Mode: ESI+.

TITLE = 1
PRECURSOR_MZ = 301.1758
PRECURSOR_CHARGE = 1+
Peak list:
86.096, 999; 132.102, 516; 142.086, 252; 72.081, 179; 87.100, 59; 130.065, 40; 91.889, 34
Ion C14H25N2O5+, likely [M+H]+ of C14H24N2O5; structure open. tR 3.4 min.
Ranked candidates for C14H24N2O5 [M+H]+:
8% CC(=O)C(=O)NC(C(=O)NC(CC(C)C)C(=O)O)C(C)C (in silico)
4% CC(C)CC(NC(=O)C(CC(C)C)NC(=O)C=O)C(=O)O
88% something else
Peak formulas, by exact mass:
142.086 C7H12NO2+ (C7H13NO3 lost)
132.102 C6H14NO2+ (C8H11NO3 lost)
130.065 C9H8N+ (C5H17NO5 lost)
86.096 C5H12N+
72.081 C4H10N+

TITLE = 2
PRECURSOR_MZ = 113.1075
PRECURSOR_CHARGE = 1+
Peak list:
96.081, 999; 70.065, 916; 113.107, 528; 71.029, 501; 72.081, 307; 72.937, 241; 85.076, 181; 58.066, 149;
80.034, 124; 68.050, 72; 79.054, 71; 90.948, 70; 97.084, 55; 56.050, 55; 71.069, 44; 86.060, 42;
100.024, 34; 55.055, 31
Ion formula C6H13N2+; adduct and structure open. tR 3.4 min.
Peak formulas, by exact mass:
113.107 precursor
96.081 C6H10N+ (NH3 lost)
85.076 C4H9N2+ (C2H4 lost)
72.081 C4H10N+ (C2H3N lost)
70.065 C4H8N+ (C2H5N lost)
68.050 C4H6N+ (C2H7N lost)
58.066 C3H8N+ (C3H5N lost)
56.050 C3H6N+ (C3H7N lost)

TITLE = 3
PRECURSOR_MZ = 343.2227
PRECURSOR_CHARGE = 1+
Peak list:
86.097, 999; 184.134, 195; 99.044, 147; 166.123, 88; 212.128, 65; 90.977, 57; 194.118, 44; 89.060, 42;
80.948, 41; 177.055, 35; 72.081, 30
Ion C17H31N2O5+, likely [M+H]+ of C17H30N2O5; structure open. Class: Carboxylic acids and derivatives. tR 3.4 min.
Ranked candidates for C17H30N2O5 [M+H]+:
12% CC(=O)CCC(=O)NC(CC(C)C)C(=O)NC(CC(C)C)C(=O)O (in silico)
88% something else
Peak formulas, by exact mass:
212.128 C11H18NO3+ (C6H13NO2 lost)
194.118 C11H16NO2+ (C6H15NO3 lost)
184.134 C10H18NO2+ (C7H13NO3 lost)
166.123 C10H16NO+ (C7H15NO4 lost)
99.044 C5H7O2+
86.097 C5H12N+

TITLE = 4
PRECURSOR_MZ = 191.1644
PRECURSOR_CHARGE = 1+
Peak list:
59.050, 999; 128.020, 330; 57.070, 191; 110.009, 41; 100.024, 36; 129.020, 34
Ion C10H23O3+, likely [M+H]+ of C10H22O3; structure open. Class: Organooxygen compounds. tR 3.6 min.
Ranked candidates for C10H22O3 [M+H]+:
27% 1-(1-butoxypropan-2-yloxy)propan-2-ol, CCCCOCC(C)OCC(C)O
5% 2-(2-butoxypropoxy)propan-1-ol, CCCCOC(C)COC(C)CO
3% 3-(3-butoxypropoxy)propan-1-ol, CCCCOCCCOCCCO (in silico)
3% 1-(2-butoxypropoxy)propan-2-ol, CCCCOC(C)COCC(C)O
62% something else
Peak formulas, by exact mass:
59.050 C3H7O+ (C7H16O2 lost)
57.070 C4H9+ (C6H14O3 lost)

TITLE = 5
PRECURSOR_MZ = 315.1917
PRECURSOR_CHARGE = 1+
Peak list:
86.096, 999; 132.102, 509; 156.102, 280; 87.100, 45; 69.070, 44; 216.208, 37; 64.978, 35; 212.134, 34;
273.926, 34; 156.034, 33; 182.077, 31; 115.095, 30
Ion C15H27N2O5+, likely [M+H]+ of C15H26N2O5; structure open. Class: Carboxylic acids and derivatives. tR 3.6 min.
Peak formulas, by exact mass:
156.102 C8H14NO2+ (C7H13NO3 lost)
132.102 C6H14NO2+ (C9H13NO3 lost)
86.096 C5H12N+
69.070 C5H9+

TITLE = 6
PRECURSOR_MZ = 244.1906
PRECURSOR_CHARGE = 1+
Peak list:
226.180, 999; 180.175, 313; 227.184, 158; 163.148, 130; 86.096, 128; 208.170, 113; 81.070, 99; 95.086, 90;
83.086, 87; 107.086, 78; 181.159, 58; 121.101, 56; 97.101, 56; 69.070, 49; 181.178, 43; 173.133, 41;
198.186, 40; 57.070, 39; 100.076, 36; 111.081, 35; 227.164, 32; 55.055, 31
Ion C13H26NO3+, likely [M+H]+ of C13H25NO3; structure open. Class: Fatty Acyls. tR 3.8 min.
Ranked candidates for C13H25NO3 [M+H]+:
21% 13-amino-13-oxotridecanoic acid, NC(=O)CCCCCCCCCCCC(=O)O (in silico)
79% something else
Peak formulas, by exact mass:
226.180 C13H24NO2+ (H2O lost)
208.170 C13H22NO+ (2 H2O lost)
198.186 C12H24NO+ (CH2O2 lost)
181.159 C12H21O+ (CH5NO2 lost)
180.175 C12H22N+ (CH2O2 + H2O lost)
173.133 C13H17+ (H9NO3 lost)
163.148 C12H19+ (CH7NO3 lost)
121.101 C9H13+ (C4H13NO3 lost)
107.086 C8H11+ (C5H15NO3 lost)
97.101 C7H13+ (C6H13NO3 lost)
95.086 C7H11+ (C6H15NO3 lost)
86.096 C5H12N+ (C8H14O3 lost)
83.086 C6H11+ (C7H15NO3 lost)
81.070 C6H9+ (C7H17NO3 lost)
69.070 C5H9+ (C8H17NO3 lost)

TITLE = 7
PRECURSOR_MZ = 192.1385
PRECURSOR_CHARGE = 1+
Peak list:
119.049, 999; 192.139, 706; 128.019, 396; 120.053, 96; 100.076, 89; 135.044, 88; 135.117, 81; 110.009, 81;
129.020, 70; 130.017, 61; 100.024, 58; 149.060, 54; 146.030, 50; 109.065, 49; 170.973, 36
Ion formula C12H18NO+; adduct and structure open. tR 3.9 min.
Peak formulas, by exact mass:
192.139 precursor
135.117 C10H15+ (C2H3NO lost)
119.049 C8H7O+ (C4H11N lost)
109.065 C7H9O+ (C5H9N lost)
100.076 C5H10NO+ (C7H8 lost)

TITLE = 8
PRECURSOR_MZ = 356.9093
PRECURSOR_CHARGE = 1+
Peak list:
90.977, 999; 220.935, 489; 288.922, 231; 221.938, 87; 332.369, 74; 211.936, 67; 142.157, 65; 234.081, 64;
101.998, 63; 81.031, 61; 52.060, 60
Unassigned. tR 4.0 min.

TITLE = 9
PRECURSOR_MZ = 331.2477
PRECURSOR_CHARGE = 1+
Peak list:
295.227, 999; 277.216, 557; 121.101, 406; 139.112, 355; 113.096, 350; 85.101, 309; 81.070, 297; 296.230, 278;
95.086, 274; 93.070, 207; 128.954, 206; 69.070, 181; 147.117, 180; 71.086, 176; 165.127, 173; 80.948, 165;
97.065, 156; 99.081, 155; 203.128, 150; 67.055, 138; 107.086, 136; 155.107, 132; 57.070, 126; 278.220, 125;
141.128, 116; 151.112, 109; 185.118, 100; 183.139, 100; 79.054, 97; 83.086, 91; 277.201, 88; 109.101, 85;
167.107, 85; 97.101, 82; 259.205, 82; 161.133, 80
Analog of FA 18:1;O2; mass difference +15.9949, +O. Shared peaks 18, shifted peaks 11. Likely C18H34O5, observed as [M+H]+. Treat the relationship as a lead only. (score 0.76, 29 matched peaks). tR 4.1 min.
Peak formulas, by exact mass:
295.227 C18H31O3+ (2 H2O lost)
277.216 C18H29O2+ (3 H2O lost)
259.205 C18H27O+ (H8O4 lost)
203.128 C10H19O4+ (C8H16O lost)
183.139 C11H19O2+ (C7H16O3 lost)
167.107 C10H15O2+ (C8H20O3 lost)
165.127 C11H17O+ (C7H18O4 lost)
161.133 C12H17+ (C6H18O5 lost)
151.112 C10H15O+ (C8H20O4 lost)
147.117 C11H15+ (C7H20O5 lost)
139.112 C9H15O+ (C9H20O4 lost)
121.101 C9H13+
113.096 C7H13O+
109.101 C8H13+
107.086 C8H11+
99.081 C6H11O+
97.101 C7H13+
97.065 C6H9O+
95.086 C7H11+
93.070 C7H9+
85.101 C6H13+
83.086 C6H11+
81.070 C6H9+
79.054 C6H7+
71.086 C5H11+
69.070 C5H9+
67.055 C5H7+
57.070 C4H9+

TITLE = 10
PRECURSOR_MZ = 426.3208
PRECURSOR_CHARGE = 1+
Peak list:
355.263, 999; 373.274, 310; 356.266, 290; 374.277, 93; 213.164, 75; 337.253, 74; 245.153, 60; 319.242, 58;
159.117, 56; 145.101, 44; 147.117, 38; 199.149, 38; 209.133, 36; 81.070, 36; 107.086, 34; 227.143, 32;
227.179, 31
Putatively cholic acid (C24H40O5, [M+NH4]+): CC(CCC(=O)O)C1CCC2C3C(O)CC4CC(O)CCC4(C)C3CC(O)C12C A positional isomer or stereoisomer could give the same spectrum. Belongs to Lipids and lipid-like molecules > Steroids and steroid derivatives. tR 4.3 min.
Peak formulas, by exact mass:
373.274 C24H37O3+ (2 H2O + NH3 lost)
355.263 C24H35O2+ (H9NO3 lost)
337.253 C24H33O+ (H11NO4 lost)
227.179 C17H23+ (C7H21NO5 lost)
227.143 C16H19O+ (C8H25NO4 lost)
213.164 C16H21+
209.133 C16H17+
199.149 C15H19+
159.117 C12H15+
147.117 C11H15+
145.101 C11H13+
107.086 C8H11+
81.070 C6H9+

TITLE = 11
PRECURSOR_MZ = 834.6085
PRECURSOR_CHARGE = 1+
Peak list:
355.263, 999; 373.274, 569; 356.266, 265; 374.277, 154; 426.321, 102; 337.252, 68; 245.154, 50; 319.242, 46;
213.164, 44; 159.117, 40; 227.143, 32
Ion formula C48H84NO10+; adduct and structure open. tR 4.3 min.
Peak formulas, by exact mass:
426.321 C24H44NO5+
373.274 C24H37O3+
355.263 C24H35O2+
337.252 C24H33O+
319.242 C24H31+
245.154 C16H21O2+
213.164 C16H21+
159.117 C12H15+

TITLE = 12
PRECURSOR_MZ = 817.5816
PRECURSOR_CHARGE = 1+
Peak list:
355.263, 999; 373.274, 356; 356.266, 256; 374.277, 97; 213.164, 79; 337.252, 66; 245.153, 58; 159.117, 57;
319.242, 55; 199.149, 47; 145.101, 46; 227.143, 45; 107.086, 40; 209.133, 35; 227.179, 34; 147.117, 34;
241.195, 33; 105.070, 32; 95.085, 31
Ion formula C48H81O10+; adduct and structure open. Class: Steroids and steroid derivatives. tR 4.3 min.
Ranked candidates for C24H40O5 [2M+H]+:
30% cholic acid, CC(CCC(=O)O)C1CCC2C3C(O)CC4CC(O)CCC4(C)C3CC(O)C12C
70% something else
Peak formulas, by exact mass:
373.274 C24H37O3+
355.263 C24H35O2+
337.252 C24H33O+
319.242 C24H31+
245.153 C16H21O2+
227.143 C16H19O+
213.164 C16H21+
199.149 C15H19+
159.117 C12H15+
145.101 C11H13+
107.086 C8H11+

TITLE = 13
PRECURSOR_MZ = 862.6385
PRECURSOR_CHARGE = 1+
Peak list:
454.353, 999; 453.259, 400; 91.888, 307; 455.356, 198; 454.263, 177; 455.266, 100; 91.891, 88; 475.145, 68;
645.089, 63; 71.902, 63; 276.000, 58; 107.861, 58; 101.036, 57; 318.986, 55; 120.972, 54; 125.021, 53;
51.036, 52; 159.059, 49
Unassigned. tR 4.3 min.

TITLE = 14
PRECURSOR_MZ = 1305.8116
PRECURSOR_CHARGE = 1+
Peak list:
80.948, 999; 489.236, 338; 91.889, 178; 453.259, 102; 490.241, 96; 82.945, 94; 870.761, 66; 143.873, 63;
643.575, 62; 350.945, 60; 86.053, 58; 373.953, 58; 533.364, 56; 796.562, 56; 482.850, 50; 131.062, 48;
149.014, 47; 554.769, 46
Unassigned. tR 4.3 min.

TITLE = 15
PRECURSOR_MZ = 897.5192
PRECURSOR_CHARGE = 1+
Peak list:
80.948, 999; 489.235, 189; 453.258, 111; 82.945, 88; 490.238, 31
Not annotated. tR 4.3 min.

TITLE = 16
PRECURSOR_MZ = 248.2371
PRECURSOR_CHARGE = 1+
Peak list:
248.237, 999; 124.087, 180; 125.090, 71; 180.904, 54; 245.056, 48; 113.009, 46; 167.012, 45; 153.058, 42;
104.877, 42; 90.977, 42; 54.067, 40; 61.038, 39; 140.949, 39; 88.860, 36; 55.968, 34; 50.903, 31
Not annotated. tR 4.6 min.

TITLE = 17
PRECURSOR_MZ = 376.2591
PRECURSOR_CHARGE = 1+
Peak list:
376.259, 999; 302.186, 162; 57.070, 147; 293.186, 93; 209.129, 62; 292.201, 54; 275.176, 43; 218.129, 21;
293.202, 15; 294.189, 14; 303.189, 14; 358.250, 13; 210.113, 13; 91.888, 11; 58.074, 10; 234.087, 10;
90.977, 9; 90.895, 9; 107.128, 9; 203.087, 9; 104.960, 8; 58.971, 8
Ion formula C21H34N3O3+; adduct and structure open. tR 4.6 min.
Peak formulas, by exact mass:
376.259 precursor
358.250 C21H32N3O2+ (H2O lost)
302.186 C17H24N3O2+ (C4H10O lost)
293.202 C20H25N2+ (CH9NO3 lost)
293.186 C16H25N2O3+ (C5H9N lost)
292.201 C16H26N3O2+ (C5H8O lost)
275.176 C16H23N2O2+ (C5H11NO lost)
234.087 C11H12N3O3+ (C10H22 lost)
218.129 C12H16N3O+ (C9H18O2 lost)
210.113 C11H16NO3+ (C10H18N2 lost)
209.129 C11H17N2O2+ (C10H17NO lost)
57.070 C4H9+

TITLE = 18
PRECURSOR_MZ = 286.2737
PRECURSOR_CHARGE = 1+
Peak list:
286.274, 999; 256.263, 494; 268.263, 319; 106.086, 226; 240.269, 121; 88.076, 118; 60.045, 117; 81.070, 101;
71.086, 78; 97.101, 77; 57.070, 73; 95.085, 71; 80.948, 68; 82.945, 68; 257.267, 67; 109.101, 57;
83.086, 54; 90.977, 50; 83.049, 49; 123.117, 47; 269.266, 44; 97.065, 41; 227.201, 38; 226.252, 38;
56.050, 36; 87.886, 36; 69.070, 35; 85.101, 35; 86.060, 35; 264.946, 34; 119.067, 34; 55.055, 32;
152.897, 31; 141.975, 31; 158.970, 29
Ion C17H36NO2+, likely [M+H]+ of C17H35NO2; structure open. tR 4.8 min.
Peak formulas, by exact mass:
286.274 precursor
268.263 C17H34NO+ (H2O lost)
256.263 C16H34NO+ (CH2O lost)
240.269 C16H34N+ (CH2O2 lost)
227.201 C14H27O2+ (C3H9N lost)
226.252 C15H32N+ (C2H4O2 lost)
123.117 C9H15+ (C8H21NO2 lost)
109.101 C8H13+ (C9H23NO2 lost)
106.086 C4H12NO2+ (C13H24 lost)
97.101 C7H13+ (C10H23NO2 lost)
97.065 C6H9O+ (C11H27NO lost)
95.085 C7H11+ (C10H25NO2 lost)
88.076 C4H10NO+ (C13H26O lost)
86.060 C4H8NO+
85.101 C6H13+
83.086 C6H11+
83.049 C5H7O+
81.070 C6H9+
71.086 C5H11+
69.070 C5H9+
60.045 C2H6NO+
57.070 C4H9+
56.050 C3H6N+
55.055 C4H7+

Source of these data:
Source: Bacteroides uniformis
MS platform: Q Exactive
Preparation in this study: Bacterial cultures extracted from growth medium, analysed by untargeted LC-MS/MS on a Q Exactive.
Sample metadata: treatment: bile acids added; time: 72 h; material: bacterial culture; strain: G000154205 | Bacteroides_uniformis_AO9
Dataset: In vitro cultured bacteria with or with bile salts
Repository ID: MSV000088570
